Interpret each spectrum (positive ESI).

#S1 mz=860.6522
{"ions": {"93.070": [52, "C7H9+"],"95.086": [60, "C7H11+"],"107.086": [42, "C8H11+"],"121.101": [52, "C9H13+"],"133.101": [52, "C10H13+"],"184.073": [834, "C5H15NO4P+"],"185.077": 95,"376.393": [107, "C26H50N+"],"387.289": [999, "C25H39O3+"],"474.371": [228, "C26H53NO4P+"]}}
Annotation: The ion is C51H91NO7P+. Likely class: Glycerophospholipids. It comes off at 62.8 min.

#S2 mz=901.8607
{"ions": {"95.086": [451, "C7H11+"],"97.101": [999, "C7H13+"],"109.101": [320, "C8H13+"],"111.117": [463, "C8H15+"],"121.101": [187, "C9H13+"],"123.117": [193, "C9H15+"],"135.117": [187, "C10H15+"],"149.132": [210, "C11H17+"],"184.073": [163, "C9H12O4+•"],"257.247": [617, "C16H33O2+"]}}
Annotation: Ion formula probably C59H113O5+. It comes off at 73.1 min.

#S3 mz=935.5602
{"ions": {"203.052": 24,"265.008": [42, "C6H11NaO8P+"],"283.019": [999, "C6H13NaO9P+"],"443.253": 23,"653.550": 164,"675.532": 207,"693.543": 31}}
Annotation: [M+Na]+ of PI 40:5, C49H85O13P. It comes off at 49.2 min.

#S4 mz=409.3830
{"ions": {"95.086": [107, "C7H11+"],"109.101": [159, "C8H13+"],"123.117": [90, "C9H15+"],"135.117": [64, "C10H15+"],"137.133": [70, "C10H17+"],"149.133": [87, "C11H17+"],"203.179": [73, "C15H23+"],"257.226": [78, "C19H29+"],"285.258": [66, "C21H33+"],"409.383": [999, "precursor"]}}
Annotation: The ion is C30H49+. It comes off at 69.4 min.

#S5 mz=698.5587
{"ions": {"252.268": [194, "C17H34N+"],"264.268": [999, "C18H34N+"],"266.284": 21,"272.258": 36,"282.279": [85, "C18H36NO+"],"506.493": [43, "C33H64NO2+"],"518.493": [125, "C34H64NO2+"],"520.508": [61, "C34H66NO2+"],"536.504": 32}}
Annotation: Fragments are those of a hexosylceramide. Mass fits HexCer 18:1;O2/16:1, C40H75NO8, as [M+H]+. It comes off at 48.8 min.

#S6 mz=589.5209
{"ions": {"95.086": [993, "C7H11+"],"97.101": [531, "C7H13+"],"107.086": [246, "C8H11+"],"109.101": [647, "C8H13+"],"121.101": [717, "C9H13+"],"123.117": [277, "C9H15+"],"135.117": [719, "C10H15+"],"149.132": [349, "C11H17+"],"265.252": [249, "C18H33O+"],"589.517": [999, "precursor"]}}
Annotation: Ion C38H69O4+, likely [M+H-H2O]+ of C38H70O5; structure open. Likely class: Glycerolipids. It comes off at 58.9 min.

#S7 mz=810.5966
{"ions": {"146.982": 186,"184.073": [999, "C5H15NO4P+"],"249.099": 27,"605.540": 61,"626.519": 31,"627.523": [125, "C40H69NO4+•"],"751.515": 36}}
Annotation: Ion C46H85NO8P+, likely [M+H]+ of C46H84NO8P; structure open. It comes off at 54.7 min.

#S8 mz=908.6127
{"ions": {"184.073": [756, "C5H15NO4P+"],"328.959": 439,"329.960": 914,"330.961": 350,"347.969": 93,"388.031": 456,"389.034": 999,"390.031": 327,"707.458": 232,"708.465": 104}}
Annotation: Level 3: PC 46:11 | C54H86NO8P | [M+H]+. It comes off at 48.5 min.

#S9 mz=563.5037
{"ions": {"95.086": [760, "C7H11+"],"97.101": [322, "C7H13+"],"109.101": [494, "C8H13+"],"111.117": [143, "C8H15+"],"121.101": [292, "C9H13+"],"123.117": [246, "C9H15+"],"135.117": [308, "C10H15+"],"149.132": [152, "C11H17+"],"251.237": [137, "C17H31O+"],"563.503": [999, "precursor"]}}
Annotation: The ion is C36H67O4+. It comes off at 58.5 min.

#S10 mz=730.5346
{"ions": {"184.073": [999, "C5H15NO4P+"],"251.237": 27,"265.252": 30,"266.284": [103, "C18H36N+"],"589.518": [718, "C38H69O4+"]}}
Annotation: The ion is C40H77NO8P+. It comes off at 53.3 min.

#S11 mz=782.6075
{"ions": {"95.086": [83, "C7H11+"],"146.982": 122,"184.073": [213, "C5H15NO4P+"],"264.269": [85, "C18H34N+"],"265.271": 71,"294.316": [160, "C20H40N+"],"363.289": [163, "C23H39O3+"],"391.321": [999, "C25H43O3+"],"392.292": [188, "C20H43NO4P+"],"599.499": 70}}
Annotation: The ion is C45H85NO7P+. Likely class: Glycerophospholipids. It comes off at 61.1 min.

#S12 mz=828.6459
{"ions": {"184.090": 999,"185.017": 131,"489.046": 204,"490.280": 563,"603.356": 117,"687.624": 806,"738.646": 350,"769.598": [320, "C44H84NO7P+•"],"785.757": 782,"799.774": 373}}
Annotation: Lipid: PE 42:2 (C47H90NO8P, [M+H]+). It comes off at 55.3 min.

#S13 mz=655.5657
{"ions": {"175.148": [50, "C13H19+"],"199.148": [51, "C15H19+"],"201.163": 51,"213.164": [74, "C16H21+"],"227.180": [104, "C17H23+"],"269.227": [162, "C20H29+"],"283.243": [86, "C21H31+"],"293.227": [313, "C22H29+"],"311.237": [790, "C22H31O+"],"655.564": [999, "precursor"]}}
Annotation: The ion is C43H75O4+. Likely class: Glycerolipids. It comes off at 62.5 min.

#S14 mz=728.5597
{"ions": {"95.086": [81, "C7H11+"],"109.101": [62, "C8H13+"],"121.101": [40, "C9H13+"],"294.316": [71, "C20H40N+"],"337.274": [999, "C21H37O3+"],"339.289": [303, "C21H39O3+"],"364.261": [60, "C18H39NO4P+"],"365.305": [301, "C23H41O3+"],"390.277": [45, "C20H41NO4P+"],"392.292": [176, "C20H43NO4P+"]}}
Annotation: Ion C41H79NO7P+, likely [M+H]+ of C41H78NO7P; structure open. Likely class: Glycerophospholipids. It comes off at 57.6 min.

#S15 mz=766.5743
{"ions": {"91.054": [222, "C7H7+"],"93.070": [178, "C7H9+"],"95.086": [191, "C7H11+"],"105.070": [163, "C8H9+"],"119.086": [230, "C9H11+"],"133.101": [173, "C10H13+"],"184.073": [999, "C5H15NO4P+"],"308.331": [390, "C21H42N+"],"361.274": [242, "C23H37O3+"],"406.308": [168, "C21H45NO4P+"]}}
Annotation: The ion is C44H81NO7P+. Likely class: Glycerophospholipids. It comes off at 58.3 min.

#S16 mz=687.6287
{"ions": {"95.086": [480, "C7H11+"],"97.101": [282, "C7H13+"],"109.101": [329, "C8H13+"],"111.117": [162, "C8H15+"],"121.101": [185, "C9H13+"],"123.117": [167, "C9H15+"],"135.117": [193, "C10H15+"],"265.252": [133, "C18H33O+"],"349.347": [161, "C24H45O+"],"687.628": [999, "precursor"]}}
Annotation: Ion formula probably C45H83O4+. It comes off at 66.0 min.

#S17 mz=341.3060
{"ions": {"95.086": [287, "C7H11+"],"97.101": [130, "C7H13+"],"103.075": [46, "C5H11O2+"],"109.101": [184, "C8H13+"],"111.117": [58, "C8H15+"],"121.101": [25, "C9H13+"],"123.117": [93, "C9H15+"],"137.132": [38, "C10H17+"],"285.279": [107, "C18H37O2+ loss of C3H4O"],"341.305": [999, "precursor"]}}
Annotation: The ion is C21H41O3+. Likely class: Glycerolipids. It comes off at 62.2 min.

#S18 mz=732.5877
{"ions": {"184.073": [999, "C5H15NO4P+"],"340.293": 25,"365.265": 22,"367.320": [89, "C23H43O3+"],"368.324": 162,"369.327": 102}}
Annotation: Level 3: PC O-33:1 | C41H82NO7P | [M+H]+. Only the total of carbons and double bonds is known. It comes off at 59.0 min.

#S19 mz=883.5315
{"ions": {"184.073": 23,"265.009": 34,"283.019": [999, "C6H13NaO9P+"],"601.519": 197,"623.501": 67}}
Annotation: Ion C45H81NaO13P+, likely [M+Na]+ of C45H81O13P; structure open. Likely class: Glycerophospholipids. It comes off at 42.3 min.

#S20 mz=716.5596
{"ions": {"135.117": 24,"184.073": [367, "C5H15NO4P+"],"265.253": 23,"280.300": 31,"325.274": [295, "C20H37O3+"],"339.289": [999, "C21H39O3+"],"353.305": [156, "C22H41O3+"],"364.261": 25,"378.276": [166, "C19H41NO4P+"],"392.293": [53, "C20H43NO4P+"]}}
Annotation: Ion C40H79NO7P+, likely [M+H]+ of C40H78NO7P; structure open. It comes off at 58.5 min.

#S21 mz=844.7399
{"ions": {"95.086": [225, "C7H11+"],"109.101": [188, "C8H13+"],"121.101": [128, "C9H13+"],"135.117": [132, "C10H15+"],"184.073": 999,"545.456": [250, "C35H61O4+"],"547.471": [571, "C35H63O4+"],"549.488": [136, "C35H65O4+"],"573.488": [399, "C37H65O4+"],"599.502": [225, "C39H67O4+"]}}
Annotation: Level 3: TG 50:4 | C53H94O6 | [M+NH4]+. It comes off at 68.4 min.

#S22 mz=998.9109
{"ions": {"95.086": [499, "C7H11+"],"97.101": [249, "C7H13+"],"109.101": [351, "C8H13+"],"121.101": [267, "C9H13+"],"135.117": [261, "C10H15+"],"601.519": [271, "C39H69O4+"],"617.550": [255, "C40H73O4+"],"685.611": [367, "C45H81O4+"],"699.628": [999, "C46H83O4+"],"701.644": [429, "C46H85O4+"]}}
Annotation: Lipid: TG 61:4 (C64H116O6, [M+NH4]+). It comes off at 72.5 min.

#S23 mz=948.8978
{"ions": {"95.086": [375, "C7H11+"],"97.101": [224, "C7H13+"],"109.101": [293, "C8H13+"],"563.502": [296, "C36H67O4+"],"565.518": [231, "C36H69O4+"],"577.519": [336, "C37H69O4+"],"647.597": [201, "C42H79O4+"],"649.612": [621, "C42H81O4+"],"661.613": [364, "C43H81O4+"],"675.628": [999, "C44H83O4+"]}}
Annotation: triacylglycerol; TG 57:1; C60H114O6; [M+NH4]+. It comes off at 72.9 min.

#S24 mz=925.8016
{"ions": {"95.086": [999, "C7H11+"],"109.101": [635, "C8H13+"],"121.101": [697, "C9H13+"],"135.117": [572, "C10H15+"],"184.073": [927, "C9H12O4+•"],"601.520": [378, "C39H69O4+"],"602.521": 768,"625.517": 477,"626.521": 975,"628.537": 791}}
Annotation: Formula C58H101NO6 ([M+NH4]+), rings plus double bonds: 9. No structure assigned. It comes off at 69.6 min.

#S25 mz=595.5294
{"ions": {"95.086": [360, "C7H11+"],"97.101": [203, "C7H13+"],"109.101": [289, "C8H13+"],"135.117": [192, "C10H15+"],"239.237": [291, "C16H31O+"],"247.242": [212, "C18H31+"],"257.247": [348, "C16H33O2+"],"265.252": [437, "C18H33O+"],"313.273": [569, "C19H37O3+"],"339.289": [999, "C21H39O3+"]}}
Annotation: Ion C37H71O5+, likely [M+H]+ of C37H70O5; structure open. Likely class: Glycerolipids. It comes off at 59.9 min.

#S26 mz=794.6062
{"ions": {"146.982": 141,"164.008": 90,"184.073": [999, "C5H15NO4P+"],"589.556": [167, "C39H73O3+"],"611.538": [123, "C41H71O3+"],"631.566": [50, "C41H75O4+"],"653.548": [92, "C36H78O7P+"],"735.530": [592, "C43H76O7P+ loss of C3H9N"],"751.524": 33,"794.604": [179, "precursor"]}}
Annotation: [M+H]+ of PC O-38:5, C46H84NO7P. It comes off at 57.9 min.

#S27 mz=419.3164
{"ions": {"149.023": [999, "C8H5O3+"],"360.839": 49,"379.727": 20}}
Annotation: Ion C26H43O4+, likely [M+H]+ of C26H42O4; structure open. Likely class: Benzene and substituted derivatives. It comes off at 39.3 min.
Possible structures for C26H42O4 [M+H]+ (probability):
- Diisononyl phthalate, CC(C)CCCCCCOC(=O)c1ccccc1C(=O)OCCCCCCC(C)C, p=0.30
- Octyl decyl phthalate, CCCCCCCCCCOC(=O)c1ccccc1C(=O)OCCCCCCCC, p=0.05
- 2-O-(5-methylhexyl) 1-O-undecyl benzene-1,2-dicarboxylate, CCCCCCCCCCCOC(=O)c1ccccc1C(=O)OCCCCC(C)C, p=0.04
- 1-O-dodecyl 2-O-(4-methylpentyl) benzene-1,2-dicarboxylate, CCCCCCCCCCCCOC(=O)c1ccccc1C(=O)OCCCC(C)C, p=0.04
- Dinonyl phthalate, CCCCCCCCCOC(=O)c1ccccc1C(=O)OCCCCCCCCC, p=0.04
- not listed, p=0.53

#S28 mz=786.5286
{"ions": {"183.964": [363, "C2H3NO7P+"],"522.394": 31,"601.522": 999,"602.204": 25,"645.517": 48,"688.610": 119,"701.494": 79,"727.549": 80,"768.609": 159,"769.607": 24}}
Annotation: Lipid: PS 36:3 (C42H76NO10P, [M+H]+). It comes off at 43.2 min.

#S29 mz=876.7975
{"ions": {"95.086": [189, "C7H11+"],"97.101": [89, "C7H13+"],"109.101": [114, "C8H13+"],"123.117": [79, "C9H15+"],"135.117": [82, "C10H15+"],"265.252": [189, "C18H33O+"],"576.508": 80,"577.518": [999, "C37H69O4+"],"579.524": 93,"603.533": [453, "C39H71O4+"]}}
Annotation: Ion C55H106NO6+, likely [M+NH4]+ of C55H102O6; structure open. Likely class: Glycerolipids. It comes off at 70.4 min.

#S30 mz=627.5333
{"ions": {"121.101": [86, "C9H13+"],"173.132": [75, "C13H17+"],"199.148": [76, "C15H19+"],"213.164": [119, "C16H21+"],"227.179": [125, "C17H23+"],"269.226": [227, "C20H29+"],"283.242": [128, "C21H31+"],"293.226": [427, "C22H29+"],"311.237": [991, "C22H31O+"],"627.534": [999, "precursor"]}}
Annotation: The ion is C41H71O4+. Likely class: Glycerolipids. It comes off at 59.8 min.

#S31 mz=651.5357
{"ions": {"91.054": [523, "C7H7+"],"93.070": [388, "C7H9+"],"95.086": [710, "C7H11+"],"105.070": [431, "C8H9+"],"109.101": [451, "C8H13+"],"117.070": [403, "C9H9+"],"119.085": [370, "C9H11+"],"131.086": [465, "C10H11+"],"184.073": [999, "C9H12O4+•"],"651.533": [992, "precursor"]}}
Annotation: Level 4: C43H71O4+. It comes off at 45.7 min.

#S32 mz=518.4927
{"ions": {"250.253": [119, "C17H32N+"],"256.264": 20,"262.253": [999, "C18H32N+"],"280.263": [191, "C18H34NO+"]}}
Annotation: Ion C34H64NO2+, likely [M+H-H2O]+ of C34H65NO3; structure open. It comes off at 51.1 min.

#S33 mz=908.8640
{"ions": {"95.086": [192, "C7H11+"],"97.101": [115, "C7H13+"],"109.101": [145, "C8H13+"],"184.073": 869,"523.472": [181, "C33H63O4+"],"551.503": [182, "C35H67O4+"],"579.533": [201, "C37H71O4+"],"607.565": [999, "C39H75O4+"],"635.596": [597, "C41H79O4+"],"663.628": [213, "C43H83O4+"]}}
Annotation: Lipid: TG 54:0 (C57H110O6, [M+NH4]+). It comes off at 72.7 min.

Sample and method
Organism: Homo sapiens
MS platform: LTQ Orbitrap Velos
Treatment: mock infection
Material: cultured lung cells, lipid extract
Extract: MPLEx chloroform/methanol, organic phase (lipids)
Method: lipidomics LC-MS/MS, positive mode, C18 column, LTQ Orbitrap Velos
Strain: Calu-3
Time: 36 h
Dataset: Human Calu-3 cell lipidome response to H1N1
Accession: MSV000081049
